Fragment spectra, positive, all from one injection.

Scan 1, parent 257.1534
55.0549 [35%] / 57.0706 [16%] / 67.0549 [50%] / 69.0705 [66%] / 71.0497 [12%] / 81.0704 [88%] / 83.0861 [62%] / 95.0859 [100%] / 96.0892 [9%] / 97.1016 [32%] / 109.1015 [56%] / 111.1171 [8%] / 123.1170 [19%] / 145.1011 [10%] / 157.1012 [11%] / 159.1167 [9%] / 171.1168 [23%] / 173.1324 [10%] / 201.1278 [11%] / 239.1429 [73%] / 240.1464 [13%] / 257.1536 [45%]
Main product ions: 239.1429 C17H19O+, 95.0859 C7H11+, 81.0704 C6H9+. Composition C17H21O2+; not identified further. Confidence 0.99. tR 8.6 min.

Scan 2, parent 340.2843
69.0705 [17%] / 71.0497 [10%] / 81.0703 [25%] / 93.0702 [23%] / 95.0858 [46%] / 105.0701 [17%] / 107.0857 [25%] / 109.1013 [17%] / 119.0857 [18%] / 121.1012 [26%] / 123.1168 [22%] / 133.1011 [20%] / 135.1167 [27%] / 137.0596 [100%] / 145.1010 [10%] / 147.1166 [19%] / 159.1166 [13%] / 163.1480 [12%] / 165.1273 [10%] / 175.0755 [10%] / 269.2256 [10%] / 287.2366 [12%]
Fragments: 137.0596 C8H9O2+, 95.0858 C7H11+. Likely formula C20H34O3 ([M+NH4]+, ion C20H38NO3+). Confidence 0.95. tR 8.6 min.

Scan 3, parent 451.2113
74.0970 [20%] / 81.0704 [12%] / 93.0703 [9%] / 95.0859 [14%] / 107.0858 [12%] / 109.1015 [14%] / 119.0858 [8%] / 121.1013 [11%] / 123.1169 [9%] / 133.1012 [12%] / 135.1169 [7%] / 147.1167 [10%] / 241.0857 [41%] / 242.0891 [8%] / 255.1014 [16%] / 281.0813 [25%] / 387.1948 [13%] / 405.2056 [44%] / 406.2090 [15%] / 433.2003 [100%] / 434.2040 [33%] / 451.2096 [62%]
Fragment formulas: 433.2003 C27H29O5+, 405.2056 C26H29O4+, 281.0813 C17H13O4+, 255.1014 C16H15O3+, 241.0857 C15H13O3+, 109.1015 C8H13+. Composition C27H31O6+; not identified further. Confidence 0.95. tR 8.5 min.

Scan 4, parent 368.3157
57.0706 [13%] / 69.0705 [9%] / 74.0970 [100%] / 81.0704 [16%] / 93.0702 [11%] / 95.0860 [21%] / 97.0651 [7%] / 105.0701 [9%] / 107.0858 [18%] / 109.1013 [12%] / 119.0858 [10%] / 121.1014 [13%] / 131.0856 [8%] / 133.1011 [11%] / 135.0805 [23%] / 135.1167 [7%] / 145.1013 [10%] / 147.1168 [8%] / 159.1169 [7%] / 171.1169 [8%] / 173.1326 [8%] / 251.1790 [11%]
Fragments: 135.0805 C9H11O+, 109.1013 C8H13+, 107.0858 C8H11+, 95.0860 C7H11+, 81.0704 C6H9+, 57.0706 C4H9+. Composition C22H42NO3+; not identified further. Confidence 0.99. tR 8.5 min.

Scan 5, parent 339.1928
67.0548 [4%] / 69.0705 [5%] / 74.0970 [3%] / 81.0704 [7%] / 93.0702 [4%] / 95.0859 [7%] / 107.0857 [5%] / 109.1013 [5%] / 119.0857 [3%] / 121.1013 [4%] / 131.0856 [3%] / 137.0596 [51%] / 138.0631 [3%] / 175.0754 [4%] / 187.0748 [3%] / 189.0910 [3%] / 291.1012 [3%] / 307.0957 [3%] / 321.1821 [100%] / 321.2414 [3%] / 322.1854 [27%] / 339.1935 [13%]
Fragments: 321.1821 C20H26NaO2+, 137.0596 C8H9O2+, 109.1013 C8H13+, 95.0859 C7H11+, 81.0704 C6H9+, 69.0705 C5H9+. Likely formula C20H28O3 ([M+Na]+, ion C20H28NaO3+). Confidence 0.93. tR 8.5 min.

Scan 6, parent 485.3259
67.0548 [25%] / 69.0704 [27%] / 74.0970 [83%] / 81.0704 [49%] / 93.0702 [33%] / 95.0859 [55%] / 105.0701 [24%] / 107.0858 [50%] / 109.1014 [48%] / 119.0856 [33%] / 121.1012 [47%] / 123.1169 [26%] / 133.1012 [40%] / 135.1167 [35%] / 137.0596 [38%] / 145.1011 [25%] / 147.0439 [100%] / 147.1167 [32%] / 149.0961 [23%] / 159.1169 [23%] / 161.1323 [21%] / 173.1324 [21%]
Assigned ions: 147.0439 C9H7O2+, 107.0858 C8H11+, 95.0859 C7H11+, 81.0704 C6H9+. Composition C30H45O5+; not identified further. Confidence 0.99. tR 8.5 min.

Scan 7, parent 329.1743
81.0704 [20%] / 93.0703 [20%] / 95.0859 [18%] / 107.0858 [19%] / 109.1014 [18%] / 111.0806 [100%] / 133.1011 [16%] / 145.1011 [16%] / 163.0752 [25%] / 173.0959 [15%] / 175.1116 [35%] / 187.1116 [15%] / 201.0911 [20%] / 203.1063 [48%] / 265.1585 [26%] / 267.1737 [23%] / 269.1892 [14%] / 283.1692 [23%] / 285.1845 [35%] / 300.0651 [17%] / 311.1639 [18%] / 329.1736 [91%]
Fragment formulas: 203.1063 C13H15O2+, 175.1116 C12H15O+, 111.0806 C7H11O+. Composition C20H25O4+; not identified further. Confidence 1.00. tR 8.6 min.

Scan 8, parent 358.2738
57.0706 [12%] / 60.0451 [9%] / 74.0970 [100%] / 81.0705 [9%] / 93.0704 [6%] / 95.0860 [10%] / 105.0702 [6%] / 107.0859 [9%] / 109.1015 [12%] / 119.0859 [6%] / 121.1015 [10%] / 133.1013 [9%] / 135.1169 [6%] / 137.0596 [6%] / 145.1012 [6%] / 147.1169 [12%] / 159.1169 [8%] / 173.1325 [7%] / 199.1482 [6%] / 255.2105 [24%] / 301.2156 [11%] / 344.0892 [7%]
Main product ions: 255.2105 C19H27+, 74.0970 C4H12N+. Composition C23H36NO2+; not identified further. Confidence 0.94. tR 8.6 min.

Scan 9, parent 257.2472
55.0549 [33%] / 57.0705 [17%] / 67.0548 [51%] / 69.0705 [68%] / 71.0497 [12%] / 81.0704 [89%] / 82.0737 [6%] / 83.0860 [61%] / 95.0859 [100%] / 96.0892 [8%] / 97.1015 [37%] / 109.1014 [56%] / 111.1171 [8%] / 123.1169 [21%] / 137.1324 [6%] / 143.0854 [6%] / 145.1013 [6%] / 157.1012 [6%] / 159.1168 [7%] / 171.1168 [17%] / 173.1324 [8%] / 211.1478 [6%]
Main product ions: 95.0859 C7H11+, 83.0860 C6H11+, 81.0704 C6H9+, 69.0705 C5H9+. Composition C16H33O2+; not identified further. Confidence 1.00. tR 8.6 min.
Candidates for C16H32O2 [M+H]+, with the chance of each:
- 0.09 16-hydroxyhexadecan-2-one, CC(=O)CCCCCCCCCCCCCCO
- 0.08 OCCCCCCC=CCCCCCCCCO (in silico)
- 0.83 something else

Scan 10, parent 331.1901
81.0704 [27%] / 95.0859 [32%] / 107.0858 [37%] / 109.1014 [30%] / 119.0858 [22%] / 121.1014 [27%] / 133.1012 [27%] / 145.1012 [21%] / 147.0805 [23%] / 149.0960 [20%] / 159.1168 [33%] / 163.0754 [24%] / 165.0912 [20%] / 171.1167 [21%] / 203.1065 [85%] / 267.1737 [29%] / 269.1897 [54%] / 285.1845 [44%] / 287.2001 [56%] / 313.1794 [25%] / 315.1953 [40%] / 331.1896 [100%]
Fragment formulas: 269.1897 C19H25O+, 203.1065 C13H15O2+. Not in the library, but it fragments like 9-hydroxy-1,4a-dimethyl-7-propan-2-yl-2,3,4,9,10,10a-hexahydrophenanthrene-1-carboxylic acid (CC(C)c1ccc2c(c1)C(O)CC1C(C)(C(=O)O)CCCC21C) offset by +13.9793 = +O -H2. That gives C20H26O4 ([M+H]+). Treat the relationship as a lead only. tR 8.6 min.

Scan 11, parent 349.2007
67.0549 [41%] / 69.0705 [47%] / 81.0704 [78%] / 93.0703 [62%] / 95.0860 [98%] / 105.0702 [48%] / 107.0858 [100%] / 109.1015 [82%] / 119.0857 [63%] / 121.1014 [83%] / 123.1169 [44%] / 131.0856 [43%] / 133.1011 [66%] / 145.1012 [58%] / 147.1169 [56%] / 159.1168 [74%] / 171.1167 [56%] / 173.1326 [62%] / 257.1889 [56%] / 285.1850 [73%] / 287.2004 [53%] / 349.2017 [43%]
Fragment formulas: 109.1015 C8H13+, 107.0858 C8H11+, 95.0860 C7H11+. Level 3: related to the [M+H]+ ion of 7-hydroxy-1,4a-dimethyl-9-oxo-7-propan-2-yl-2,3,4,4b,5,6,10,10a-octahydrophenanthrene-1-carboxylic acid, CC(C)C1(O)C=C2C(=O)CC3C(C)(C(=O)O)CCCC3(C)C2CC1, with +O -H2 (+13.9793 Da). So [M+H]+ of C20H28O5. Treat the relationship as a lead only. tR 8.6 min.

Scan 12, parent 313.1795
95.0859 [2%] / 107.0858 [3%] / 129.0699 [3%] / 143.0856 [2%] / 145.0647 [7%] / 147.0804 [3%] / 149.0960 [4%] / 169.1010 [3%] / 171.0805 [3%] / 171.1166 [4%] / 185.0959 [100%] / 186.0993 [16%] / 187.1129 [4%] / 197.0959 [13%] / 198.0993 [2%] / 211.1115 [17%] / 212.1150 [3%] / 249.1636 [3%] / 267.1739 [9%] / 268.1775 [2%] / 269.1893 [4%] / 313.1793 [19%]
Main product ions: 211.1115 C15H15O+, 185.0959 C13H13O+. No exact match. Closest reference: 1,4a-dimethyl-9-oxo-7-propan-2-yl-3,4,10,10a-tetrahydro-2H-phenanthrene-1-carboxylic acid, CC(C)c1ccc2c(c1)C(=O)CC1C(C)(C(=O)O)CCCC21C ([M+H]+ 315.1955), shifted by -2.0157 (-H2). That gives C20H24O3 ([M+H]+). Most simply two fewer hydrogens (one more ring or double bond), position undetermined. Treat the relationship as a lead only. Co-elutes with scan 10, which gives this ion as a fragment: possibly formed in the source. tR 8.6 min.

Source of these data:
Source given for the study: environmental samples
MS platform: Q Exactive HF
Preparation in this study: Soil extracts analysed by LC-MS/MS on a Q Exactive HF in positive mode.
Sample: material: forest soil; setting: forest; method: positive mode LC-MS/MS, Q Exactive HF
Study: Tuebingen Forest Soil Meta-Metabolome
Accession: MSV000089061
